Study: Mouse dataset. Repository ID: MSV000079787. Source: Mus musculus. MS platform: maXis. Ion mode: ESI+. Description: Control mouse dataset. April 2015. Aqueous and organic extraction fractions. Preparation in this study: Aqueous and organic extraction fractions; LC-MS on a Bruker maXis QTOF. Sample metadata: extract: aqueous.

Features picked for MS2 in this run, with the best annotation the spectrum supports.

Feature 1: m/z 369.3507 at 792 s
369.3492:26 [C27H45+ precursor]
243.2071:22
233.2261:17 [C17H29+]
175.1476:23 [C13H19+]
161.1322:77 [C12H17+]
159.1147:16
149.1312:30 [C11H17+]
147.1171:100 [C11H15+]
135.1180:32
133.0983:22
119.0841:30 [C9H11+]
109.1004:18 [C8H13+]
107.0865:18
105.0705:16 [C8H9+]
Identity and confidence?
Composition C27H45+; not identified further. Class: Steroids and steroid derivatives. (p = 1.00).
Chance of each structure: Cholesterol, CC(C)CCCC(C)C1CCC2C3CC=C4CC(O)CCC4(C)C3CCC12C as [M+H-H2O]+ 0.20; 5-beta-cholestan-3-beta,6-beta-diol, CC(C)CCCC(C)C1CCC2C3CC(O)C4CC(O)CCC4(C)C3CCC12C as [M+H-2H2O]+ 0.10; CCCCCCC(C)C1CCC2C3CC=C4CC(O)CCC4(C)C3CCC12C as [M+H-H2O]+ 0.09; CC(C)CCCC(C)C1CCC2C3CCC4CC(O)CC(O)C4(C)C3CCC12C as [M+H-2H2O]+ 0.08; 5alpha-Hydroxycholesterol, CC(C)CCCC(C)C1CCC2C3CCC4(O)CC(O)CCC4(C)C3CCC12C as [M+H-2H2O]+ 0.07; not listed 0.46

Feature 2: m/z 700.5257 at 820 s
563.4996:12 [C36H67O4+]
561.5233:28 [C37H69O3+]
559.5051:17 [C37H67O3+]
364.2605:24
339.2898:31 [C21H39O3+]
338.2773:17
337.2739:78 [C21H37O3+]
313.2707:10 [C19H37O3+]
311.2633:12
279.2716:12
184.0728:100
165.1647:11
137.1309:11
111.1126:9
What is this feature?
Tentative composition C39H75NO7P+. Class: Glycerophospholipids. (p = 0.80)

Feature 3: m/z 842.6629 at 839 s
842.6667:16 [C48H93NO8P+ precursor]
840.6392:7
682.6297:10 [C42H84NO5+]
664.6066:7
655.5359:7
654.5428:13 [C35H77NO7P+]
653.5438:8 [C36H78O7P+]
354.2974:7 [C21H40NO3+]
332.0320:7
282.2829:7
185.0789:12
184.0721:100
168.0650:7 [C8H10NO3+]
104.1105:7
Best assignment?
PC 40:2, C48H92NO8P, [M+H]+; phosphatidylcholine by its class-specific fragments.

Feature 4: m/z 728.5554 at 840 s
589.5468:28
587.5386:33 [C39H71O3+]
585.5217:21 [C39H69O3+]
390.2784:26
363.2849:35
362.2776:16
361.2710:21 [C23H37O3+]
340.2910:17
339.2881:82 [C21H39O3+]
338.2771:22
337.2725:41 [C21H37O3+]
184.0739:100
135.1163:14 [C10H15+]
121.1037:13
Annotation?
Composition C41H79NO7P+; not identified further. Class: Glycerophospholipids. (p = 0.98)

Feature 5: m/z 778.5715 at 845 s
639.5721:20 [C43H75O3+]
638.5623:10 [C39H77NO3P+]
637.5530:22 [C43H73O3+]
635.5335:7
392.2899:20 [C20H43NO4P+]
389.3030:21 [C25H41O3+]
388.2869:9
387.2875:32 [C25H39O3+]
386.2778:14
385.2729:40
361.2705:13 [C23H37O3+]
307.3018:14
184.0728:100
119.0854:8 [C9H11+]
Identity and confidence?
Composition C45H81NO7P+; not identified further. Class: Glycerophospholipids. (p = 0.99)

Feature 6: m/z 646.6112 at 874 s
629.6044:14 [C42H79NO2+•]
628.6074:15
612.5955:5
486.4752:4
282.2800:30 [C18H36NO+]
265.2683:14
264.2664:100 [C18H34N+]
263.2533:18
262.2522:52 [C18H32N+]
253.2652:5
252.2695:13 [C17H34N+]
250.2473:8
226.1053:4
149.1349:4
Annotation?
Cer 42:3;O2, C42H79NO3, [M+H]+; ceramide by its class-specific fragments.

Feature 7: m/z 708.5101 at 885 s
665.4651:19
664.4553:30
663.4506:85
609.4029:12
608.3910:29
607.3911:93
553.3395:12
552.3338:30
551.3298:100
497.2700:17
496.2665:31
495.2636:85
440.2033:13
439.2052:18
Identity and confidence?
Unassigned.

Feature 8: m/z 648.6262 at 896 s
632.6365:8
631.6157:11
630.6212:10
612.6120:10
282.2788:25 [C18H36NO+]
280.2695:9
266.2820:10 [C18H36N+]
265.2716:39
264.2675:100 [C18H34N+]
262.2498:17
253.2677:8
252.2689:6 [C17H34N+]
220.9224:5
135.1208:8
Which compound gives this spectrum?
ceramide; Cer 18:1;O2/24:1; C42H81NO3; [M+H]+.

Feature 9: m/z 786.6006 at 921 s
786.5932:12 [C44H85NO8P+ precursor]
783.6127:5
504.3447:5 [C26H51NO6P+]
352.2813:5 [C21H38NO3+]
341.2964:5
193.0494:5 [C10H9O4+]
186.0760:6
185.0772:11
184.0734:100
158.9929:5
146.9822:6
131.1580:5
129.0581:5
124.9804:5
Best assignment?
Composition C44H85NO8P+; not identified further. Class: Glycerophospholipids. (p = 0.95)

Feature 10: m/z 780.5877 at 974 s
723.4854:8
641.5808:11
639.5669:16 [C43H75O3+]
599.4979:7 [C39H67O4+]
420.3187:9
392.2917:8
390.3094:7 [C21H45NO3P+]
389.3022:28 [C25H41O3+]
387.2845:9
362.2744:10
361.2720:19 [C23H37O3+]
203.1810:8
184.0728:100
146.9803:12
What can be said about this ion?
Composition C45H83NO7P+; not identified further. Class: Glycerophospholipids. (p = 0.99)
